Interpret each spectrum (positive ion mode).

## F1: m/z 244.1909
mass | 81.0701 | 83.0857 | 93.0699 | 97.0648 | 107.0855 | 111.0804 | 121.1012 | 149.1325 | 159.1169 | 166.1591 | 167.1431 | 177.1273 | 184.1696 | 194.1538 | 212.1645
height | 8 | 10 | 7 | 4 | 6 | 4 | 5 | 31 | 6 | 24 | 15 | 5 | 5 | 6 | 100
assignment | C6H9+ | C6H11+ | C7H9+ | C6H9O+ | C8H11+ | C7H11O+ | C9H13+ | C11H17+ | C12H15+ | C11H20N+ | C11H19O+ | C12H17O+ | C11H22NO+ | C12H20NO+ | C12H22NO2+
Assignment: C13H26NO3+; most likely C13H25NO3 as [M+H]+. No structure assigned. (p = 1.00). RT 8.3 min.

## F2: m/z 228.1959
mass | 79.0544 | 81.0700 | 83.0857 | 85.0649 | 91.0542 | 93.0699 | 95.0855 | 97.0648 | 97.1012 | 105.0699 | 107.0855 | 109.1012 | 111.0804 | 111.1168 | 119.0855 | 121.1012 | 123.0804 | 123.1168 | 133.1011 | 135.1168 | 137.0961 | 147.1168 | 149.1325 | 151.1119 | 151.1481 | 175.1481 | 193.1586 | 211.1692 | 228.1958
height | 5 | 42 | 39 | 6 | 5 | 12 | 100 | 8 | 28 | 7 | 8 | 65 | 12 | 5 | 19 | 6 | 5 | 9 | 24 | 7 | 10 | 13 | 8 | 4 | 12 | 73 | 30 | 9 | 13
assignment | C6H7+ | C6H9+ | C6H11+ | C5H9O+ | C7H7+ | C7H9+ | C7H11+ | C6H9O+ | C7H13+ | C8H9+ | C8H11+ | C8H13+ | C7H11O+ | C8H15+ | C9H11+ | C9H13+ | - | C9H15+ | C10H13+ | C10H15+ | - | C11H15+ | C11H17+ | C10H15O+ | C11H19+ | C13H19+ | C13H21O+ | C13H23O2+ | C13H26NO2+ (precursor)
Assignment: The ion is C13H26NO2+. (p = 1.00). RT 8.2 min.

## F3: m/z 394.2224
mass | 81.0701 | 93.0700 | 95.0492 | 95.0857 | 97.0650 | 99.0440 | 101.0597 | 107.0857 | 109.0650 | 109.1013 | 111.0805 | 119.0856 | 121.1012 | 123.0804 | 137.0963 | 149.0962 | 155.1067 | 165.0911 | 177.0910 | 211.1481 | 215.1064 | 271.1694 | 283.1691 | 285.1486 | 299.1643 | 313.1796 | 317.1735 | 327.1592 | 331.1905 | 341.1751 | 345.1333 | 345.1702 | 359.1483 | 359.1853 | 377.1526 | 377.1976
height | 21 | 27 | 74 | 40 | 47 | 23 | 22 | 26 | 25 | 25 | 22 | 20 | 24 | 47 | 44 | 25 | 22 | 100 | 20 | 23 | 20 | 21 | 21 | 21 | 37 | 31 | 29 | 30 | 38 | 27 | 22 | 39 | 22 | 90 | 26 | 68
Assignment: Unknown. RT 8.6 min.

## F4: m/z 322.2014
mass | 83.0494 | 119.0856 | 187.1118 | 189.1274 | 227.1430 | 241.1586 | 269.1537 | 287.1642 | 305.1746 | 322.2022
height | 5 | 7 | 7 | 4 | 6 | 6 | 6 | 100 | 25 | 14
assignment | - | C9H11+ | C13H15O+ | C13H17O+ | C16H19O+ | C17H21O+ | C18H21O2+ | C18H23O3+ | C18H25O4+ | C18H28NO4+ (precursor)
Assignment: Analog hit: Psilostachyin B | C=C1C(=O)OC2C1CCC(C)=C1CCC(=O)OC12C | [M+NH4]+ | delta +42.0470 | +C3H6. Ion C18H28NO4+, neutral C18H24O4. The link is tentative. RT 8.5 min.

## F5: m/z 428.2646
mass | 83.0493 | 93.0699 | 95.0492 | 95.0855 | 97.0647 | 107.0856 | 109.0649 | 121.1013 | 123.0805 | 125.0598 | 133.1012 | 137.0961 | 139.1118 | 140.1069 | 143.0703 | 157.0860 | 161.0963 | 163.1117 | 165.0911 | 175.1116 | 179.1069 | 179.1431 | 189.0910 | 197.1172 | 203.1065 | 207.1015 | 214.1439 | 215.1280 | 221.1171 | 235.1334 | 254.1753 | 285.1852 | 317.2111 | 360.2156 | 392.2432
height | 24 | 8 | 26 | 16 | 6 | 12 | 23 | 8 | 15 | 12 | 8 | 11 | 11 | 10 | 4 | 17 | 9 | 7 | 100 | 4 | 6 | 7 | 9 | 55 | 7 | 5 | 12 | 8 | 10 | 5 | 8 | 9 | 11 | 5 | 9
assignment | C5H7O+ | C7H9+ | C6H7O+ | C7H11+ | C6H9O+ | C8H11+ | C7H9O+ | C9H13+ | - | C7H9O2+ | C10H13+ | C9H13O+ | C9H15O+ | C8H14NO+ | C7H11O3+ | C8H13O3+ | C11H13O+ | C11H15O+ | C10H13O2+ | C12H15O+ | C11H15O2+ | C12H19O+ | C12H13O2+ | C11H17O3+ | C13H15O2+ | C12H15O3+ | C11H20NO3+ | C11H19O4+ | C13H17O3+ | C14H19O3+ | C14H24NO3+ | C19H25O2+ | C20H29O3+ | - | C22H34NO5+
Assignment: The ion is C22H38NO7+. (p = 1.00). RT 8.5 min.

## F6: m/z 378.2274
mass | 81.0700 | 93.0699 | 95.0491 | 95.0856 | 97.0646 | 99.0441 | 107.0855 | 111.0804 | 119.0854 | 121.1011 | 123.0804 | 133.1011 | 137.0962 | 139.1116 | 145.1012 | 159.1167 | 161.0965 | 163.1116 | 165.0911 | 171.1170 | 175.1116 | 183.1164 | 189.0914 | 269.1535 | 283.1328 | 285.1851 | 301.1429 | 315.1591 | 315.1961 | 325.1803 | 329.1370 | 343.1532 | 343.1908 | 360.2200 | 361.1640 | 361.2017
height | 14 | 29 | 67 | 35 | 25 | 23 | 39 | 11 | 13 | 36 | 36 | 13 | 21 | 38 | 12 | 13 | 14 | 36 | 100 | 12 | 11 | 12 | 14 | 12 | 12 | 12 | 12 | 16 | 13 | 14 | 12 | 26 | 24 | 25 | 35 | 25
assignment | C6H9+ | C7H9+ | C6H7O+ | C7H11+ | C6H9O+ | C5H7O2+ | C8H11+ | C7H11O+ | C9H11+ | C9H13+ | - | C10H13+ | C9H13O+ | C9H15O+ | C11H13+ | C12H15+ | C11H13O+ | C11H15O+ | C10H13O2+ | C13H15+ | C12H15O+ | C14H15+ | C12H13O2+ | C18H21O2+ | C18H19O3+ | C19H25O2+ | C18H21O4+ | C19H23O4+ | C20H27O3+ | C21H25O3+ | - | - | C21H27O4+ | - | - | C21H29O5+
Assignment: The ion is C21H32NO5+. (p = 0.97). RT 8.2 min.

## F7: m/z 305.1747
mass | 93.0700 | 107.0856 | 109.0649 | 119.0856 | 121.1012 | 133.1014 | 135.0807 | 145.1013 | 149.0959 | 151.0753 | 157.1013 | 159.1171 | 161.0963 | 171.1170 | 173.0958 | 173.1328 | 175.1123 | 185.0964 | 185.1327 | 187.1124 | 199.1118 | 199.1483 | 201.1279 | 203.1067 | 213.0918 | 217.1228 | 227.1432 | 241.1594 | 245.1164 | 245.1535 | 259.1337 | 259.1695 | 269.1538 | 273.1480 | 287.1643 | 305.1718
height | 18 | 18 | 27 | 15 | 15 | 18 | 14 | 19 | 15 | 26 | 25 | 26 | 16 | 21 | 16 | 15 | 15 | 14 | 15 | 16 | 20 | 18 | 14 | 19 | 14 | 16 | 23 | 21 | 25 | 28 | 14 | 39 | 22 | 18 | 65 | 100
assignment | C7H9+ | C8H11+ | C7H9O+ | C9H11+ | C9H13+ | C10H13+ | C9H11O+ | C11H13+ | C10H13O+ | C9H11O2+ | C12H13+ | C12H15+ | C11H13O+ | C13H15+ | C12H13O+ | - | C12H15O+ | C13H13O+ | C14H17+ | C13H15O+ | C14H15O+ | - | C14H17O+ | C13H15O2+ | - | C14H17O2+ | C16H19O+ | C17H21O+ | C15H17O3+ | C16H21O2+ | C16H19O3+ | C17H23O2+ | C18H21O2+ | - | C18H23O3+ | C18H25O4+ (precursor)
Assignment: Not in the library, but it fragments like parthenolide (C=C1C(=O)OC2C1CCC(C)=CCCC1(C)OC21) offset by +56.0262 = +C3H4O. Likely C18H24O4, observed as [M+H]+. The link is tentative. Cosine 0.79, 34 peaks. Co-elutes with F4, which gives this ion as a fragment: possibly formed in the source. RT 8.5 min.

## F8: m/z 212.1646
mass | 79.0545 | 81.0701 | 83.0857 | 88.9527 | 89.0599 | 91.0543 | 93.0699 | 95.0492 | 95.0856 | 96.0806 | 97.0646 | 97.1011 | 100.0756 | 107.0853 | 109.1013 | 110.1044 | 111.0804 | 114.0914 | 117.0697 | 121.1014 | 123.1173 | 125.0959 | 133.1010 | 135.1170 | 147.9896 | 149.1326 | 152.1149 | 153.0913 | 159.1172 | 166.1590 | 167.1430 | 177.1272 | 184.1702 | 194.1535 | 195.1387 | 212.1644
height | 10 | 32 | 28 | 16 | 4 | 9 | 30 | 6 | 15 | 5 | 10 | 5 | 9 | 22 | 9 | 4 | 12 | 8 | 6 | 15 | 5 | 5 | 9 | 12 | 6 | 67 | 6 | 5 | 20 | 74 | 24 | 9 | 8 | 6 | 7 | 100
assignment | C6H7+ | C6H9+ | C6H11+ | - | - | C7H7+ | C7H9+ | C6H7O+ | C7H11+ | C6H10N+ | C6H9O+ | C7H13+ | C5H10NO+ | C8H11+ | C8H13+ | - | C7H11O+ | C6H12NO+ | C9H9+ | C9H13+ | C9H15+ | C8H13O+ | C10H13+ | C10H15+ | - | C11H17+ | - | C9H13O2+ | C12H15+ | C11H20N+ | C11H19O+ | C12H17O+ | C11H22NO+ | C12H20NO+ | C12H19O2+ | C12H22NO2+ (precursor)
Assignment: The ion is C12H22NO2+. (p = 1.00). RT 8.3 min.

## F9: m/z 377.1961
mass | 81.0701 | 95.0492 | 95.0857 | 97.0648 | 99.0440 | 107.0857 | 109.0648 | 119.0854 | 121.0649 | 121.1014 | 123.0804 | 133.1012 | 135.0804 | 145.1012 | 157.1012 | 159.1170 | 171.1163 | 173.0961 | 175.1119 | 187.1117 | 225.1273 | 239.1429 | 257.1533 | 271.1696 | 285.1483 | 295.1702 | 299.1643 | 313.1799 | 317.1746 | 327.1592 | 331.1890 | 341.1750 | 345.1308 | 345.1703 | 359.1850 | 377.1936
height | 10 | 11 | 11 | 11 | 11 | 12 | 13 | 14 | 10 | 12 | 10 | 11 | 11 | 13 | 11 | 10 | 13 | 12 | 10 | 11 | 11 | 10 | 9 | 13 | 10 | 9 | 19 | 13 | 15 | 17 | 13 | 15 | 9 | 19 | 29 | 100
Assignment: Unknown. RT 8.7 min.

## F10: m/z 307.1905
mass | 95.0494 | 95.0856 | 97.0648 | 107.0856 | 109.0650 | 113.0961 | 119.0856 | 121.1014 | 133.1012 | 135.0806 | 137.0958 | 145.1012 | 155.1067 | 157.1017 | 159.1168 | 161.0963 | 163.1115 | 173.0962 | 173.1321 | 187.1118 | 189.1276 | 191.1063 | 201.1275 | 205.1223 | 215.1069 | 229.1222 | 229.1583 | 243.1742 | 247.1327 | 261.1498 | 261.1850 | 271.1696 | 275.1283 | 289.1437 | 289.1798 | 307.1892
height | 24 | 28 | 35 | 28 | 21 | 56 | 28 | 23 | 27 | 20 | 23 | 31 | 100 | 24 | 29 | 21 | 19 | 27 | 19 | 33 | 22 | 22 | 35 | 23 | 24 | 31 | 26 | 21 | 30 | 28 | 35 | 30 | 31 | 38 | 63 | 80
assignment | C6H7O+ | C7H11+ | C6H9O+ | C8H11+ | C7H9O+ | C7H13O+ | C9H11+ | C9H13+ | C10H13+ | C9H11O+ | C9H13O+ | C11H13+ | C9H15O2+ | C12H13+ | C12H15+ | C11H13O+ | C11H15O+ | C12H13O+ | C13H17+ | C13H15O+ | C13H17O+ | C12H15O2+ | C14H17O+ | C13H17O2+ | - | C15H17O2+ | C16H21O+ | C17H23O+ | C15H19O3+ | - | C17H25O2+ | C18H23O2+ | - | - | C18H25O3+ | C18H27O4+ (precursor)
Assignment: The ion is C18H27O4+. (p = 1.00). RT 8.3 min.

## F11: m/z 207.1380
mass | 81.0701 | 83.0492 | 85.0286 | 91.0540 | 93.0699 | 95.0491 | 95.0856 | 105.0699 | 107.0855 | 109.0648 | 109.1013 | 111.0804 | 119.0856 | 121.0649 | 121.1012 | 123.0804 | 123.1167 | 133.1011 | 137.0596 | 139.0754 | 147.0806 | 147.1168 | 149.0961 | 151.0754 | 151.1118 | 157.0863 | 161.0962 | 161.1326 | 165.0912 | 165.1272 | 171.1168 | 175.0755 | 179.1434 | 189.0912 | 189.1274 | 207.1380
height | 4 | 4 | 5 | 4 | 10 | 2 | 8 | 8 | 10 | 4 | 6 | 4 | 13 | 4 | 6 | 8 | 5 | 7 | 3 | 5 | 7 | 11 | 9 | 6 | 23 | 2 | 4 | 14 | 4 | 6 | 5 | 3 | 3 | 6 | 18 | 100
assignment | C6H9+ | C5H7O+ | C4H5O2+ | C7H7+ | C7H9+ | C6H7O+ | C7H11+ | C8H9+ | C8H11+ | C7H9O+ | C8H13+ | C7H11O+ | C9H11+ | C8H9O+ | C9H13+ | - | C9H15+ | C10H13+ | C8H9O2+ | C8H11O2+ | C10H11O+ | C11H15+ | C10H13O+ | C9H11O2+ | C10H15O+ | - | C11H13O+ | C12H17+ | C10H13O2+ | C11H17O+ | C13H15+ | - | C12H19O+ | - | C13H17O+ | C13H19O2+ (precursor)
Assignment: The ion is C13H19O2+. (p = 1.00). RT 8.4 min.

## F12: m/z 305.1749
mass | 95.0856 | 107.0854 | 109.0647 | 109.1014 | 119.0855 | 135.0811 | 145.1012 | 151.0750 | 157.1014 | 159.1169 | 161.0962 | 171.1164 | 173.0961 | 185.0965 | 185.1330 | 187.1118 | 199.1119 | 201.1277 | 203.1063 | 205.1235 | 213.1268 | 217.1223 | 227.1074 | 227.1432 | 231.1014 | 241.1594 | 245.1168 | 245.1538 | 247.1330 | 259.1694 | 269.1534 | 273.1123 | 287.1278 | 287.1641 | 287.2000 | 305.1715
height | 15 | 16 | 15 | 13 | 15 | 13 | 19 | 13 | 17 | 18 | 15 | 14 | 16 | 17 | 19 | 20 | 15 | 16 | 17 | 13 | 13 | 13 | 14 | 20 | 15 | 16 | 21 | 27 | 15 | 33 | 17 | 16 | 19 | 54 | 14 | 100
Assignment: No confident match or formula. RT 8.6 min.

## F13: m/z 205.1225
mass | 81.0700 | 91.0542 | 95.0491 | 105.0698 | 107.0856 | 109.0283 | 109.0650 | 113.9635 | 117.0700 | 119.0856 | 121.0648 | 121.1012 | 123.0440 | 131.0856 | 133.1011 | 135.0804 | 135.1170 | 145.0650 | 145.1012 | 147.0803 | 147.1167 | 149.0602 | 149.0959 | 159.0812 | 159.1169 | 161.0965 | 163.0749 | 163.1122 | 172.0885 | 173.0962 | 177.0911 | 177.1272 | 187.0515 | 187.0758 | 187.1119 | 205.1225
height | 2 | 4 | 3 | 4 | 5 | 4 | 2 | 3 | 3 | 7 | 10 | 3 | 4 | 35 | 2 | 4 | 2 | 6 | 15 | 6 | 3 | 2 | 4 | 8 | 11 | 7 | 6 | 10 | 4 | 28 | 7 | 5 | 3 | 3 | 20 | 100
assignment | C6H9+ | C7H7+ | C6H7O+ | C8H9+ | C8H11+ | C6H5O2+ | C7H9O+ | - | C9H9+ | C9H11+ | C8H9O+ | C9H13+ | C7H7O2+ | C10H11+ | C10H13+ | C9H11O+ | C10H15+ | C10H9O+ | C11H13+ | C10H11O+ | C11H15+ | C9H9O2+ | C10H13O+ | C11H11O+ | C12H15+ | C11H13O+ | C10H11O2+ | C11H15O+ | C12H12O+• | C12H13O+ | C11H13O2+ | C12H17O+ | - | - | C13H15O+ | C13H17O2+ (precursor)
Assignment: The ion is C13H17O2+. (p = 1.00). RT 8.7 min.

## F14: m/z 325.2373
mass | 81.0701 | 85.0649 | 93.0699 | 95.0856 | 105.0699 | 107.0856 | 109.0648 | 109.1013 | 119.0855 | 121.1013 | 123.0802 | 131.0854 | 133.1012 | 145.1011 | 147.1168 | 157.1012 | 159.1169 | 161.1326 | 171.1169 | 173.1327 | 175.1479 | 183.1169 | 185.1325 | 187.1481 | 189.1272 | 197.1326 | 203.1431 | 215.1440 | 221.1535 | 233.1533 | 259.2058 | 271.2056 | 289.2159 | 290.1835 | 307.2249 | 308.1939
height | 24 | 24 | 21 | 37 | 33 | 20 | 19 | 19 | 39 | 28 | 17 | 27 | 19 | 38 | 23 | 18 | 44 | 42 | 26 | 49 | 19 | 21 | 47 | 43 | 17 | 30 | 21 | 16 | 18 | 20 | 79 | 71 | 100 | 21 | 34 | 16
assignment | C6H9+ | C5H9O+ | C7H9+ | C7H11+ | C8H9+ | C8H11+ | C7H9O+ | C8H13+ | C9H11+ | C9H13+ | - | C10H11+ | C10H13+ | C11H13+ | C11H15+ | C12H13+ | C12H15+ | C12H17+ | C13H15+ | C13H17+ | C13H19+ | - | - | - | - | - | - | - | C14H21O2+ | - | C18H27O+ | C19H27O+ | C19H29O2+ | - | - | -
Assignment: The ion is C19H33O4+. (p = 0.99). RT 8.5 min.

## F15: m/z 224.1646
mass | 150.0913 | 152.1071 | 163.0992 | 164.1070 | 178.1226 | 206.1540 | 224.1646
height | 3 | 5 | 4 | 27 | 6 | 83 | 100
assignment | C9H12NO+ | C9H14NO+ | - | C10H14NO+ | C11H16NO+ | C13H20NO+ | C13H22NO2+ (precursor)
Assignment: C13H22NO2+; most likely C13H21NO2 as [M+H]+. No structure assigned. (p = 0.86). RT 8.2 min.

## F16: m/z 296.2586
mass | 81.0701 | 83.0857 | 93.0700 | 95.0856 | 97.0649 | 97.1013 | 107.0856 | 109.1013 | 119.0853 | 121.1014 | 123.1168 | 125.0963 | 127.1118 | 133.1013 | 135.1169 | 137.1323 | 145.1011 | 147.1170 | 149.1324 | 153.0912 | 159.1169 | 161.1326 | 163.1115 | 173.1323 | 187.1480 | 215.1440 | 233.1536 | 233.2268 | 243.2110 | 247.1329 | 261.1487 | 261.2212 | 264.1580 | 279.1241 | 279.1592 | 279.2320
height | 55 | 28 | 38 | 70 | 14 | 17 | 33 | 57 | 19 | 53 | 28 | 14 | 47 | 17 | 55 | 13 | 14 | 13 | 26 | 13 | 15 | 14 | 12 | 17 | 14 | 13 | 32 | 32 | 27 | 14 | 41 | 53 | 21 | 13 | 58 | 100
assignment | C6H9+ | C6H11+ | C7H9+ | C7H11+ | C6H9O+ | C7H13+ | C8H11+ | C8H13+ | C9H11+ | C9H13+ | C9H15+ | C8H13O+ | C8H15O+ | C10H13+ | C10H15+ | C10H17+ | C11H13+ | C11H15+ | C11H17+ | C9H13O2+ | C12H15+ | C12H17+ | - | - | - | - | - | C17H29+ | C18H27+ | - | - | C18H29O+ | - | - | - | C18H31O2+
Assignment: The ion is C18H34NO2+. (p = 1.00). RT 8.4 min.

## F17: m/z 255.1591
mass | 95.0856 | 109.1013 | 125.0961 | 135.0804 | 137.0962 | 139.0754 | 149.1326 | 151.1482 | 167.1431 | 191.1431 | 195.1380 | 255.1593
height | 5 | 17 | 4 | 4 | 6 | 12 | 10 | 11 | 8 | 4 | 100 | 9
assignment | C7H11+ | C8H13+ | C8H13O+ | C9H11O+ | C9H13O+ | C8H11O2+ | C11H17+ | C11H19+ | C11H19O+ | C13H19O+ | C12H19O2+ | C14H23O4+ (precursor)
Assignment: The ion is C14H23O4+. (p = 0.99). RT 8.4 min.

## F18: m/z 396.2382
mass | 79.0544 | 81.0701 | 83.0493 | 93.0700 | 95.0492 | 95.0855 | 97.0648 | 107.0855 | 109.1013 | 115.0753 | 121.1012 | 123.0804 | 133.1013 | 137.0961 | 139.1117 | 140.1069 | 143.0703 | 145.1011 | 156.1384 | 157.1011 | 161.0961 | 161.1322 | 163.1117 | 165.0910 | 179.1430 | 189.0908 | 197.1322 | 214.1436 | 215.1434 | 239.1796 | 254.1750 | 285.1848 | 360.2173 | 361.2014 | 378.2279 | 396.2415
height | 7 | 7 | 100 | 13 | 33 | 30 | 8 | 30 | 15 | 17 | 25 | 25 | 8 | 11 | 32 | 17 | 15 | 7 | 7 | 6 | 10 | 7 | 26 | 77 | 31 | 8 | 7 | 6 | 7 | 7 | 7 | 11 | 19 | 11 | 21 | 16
assignment | C6H7+ | C6H9+ | C5H7O+ | C7H9+ | C6H7O+ | C7H11+ | C6H9O+ | C8H11+ | C8H13+ | C6H11O2+ | C9H13+ | - | C10H13+ | C9H13O+ | C9H15O+ | C8H14NO+ | C7H11O3+ | C11H13+ | C9H18NO+ | C12H13+ | C11H13O+ | C12H17+ | C11H15O+ | C10H13O2+ | C12H19O+ | C12H13O2+ | C15H17+ | C11H20NO3+ | C15H19O+ | C18H23+ | C14H24NO3+ | C19H25O2+ | C21H30NO4+ | C21H29O5+ | C21H32NO5+ | C21H34NO6+ (precursor)
Assignment: The ion is C21H34NO6+. (p = 1.00). RT 8.2 min.

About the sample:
Source given for the study: environmental samples
Mass spectrometer: Q Exactive
This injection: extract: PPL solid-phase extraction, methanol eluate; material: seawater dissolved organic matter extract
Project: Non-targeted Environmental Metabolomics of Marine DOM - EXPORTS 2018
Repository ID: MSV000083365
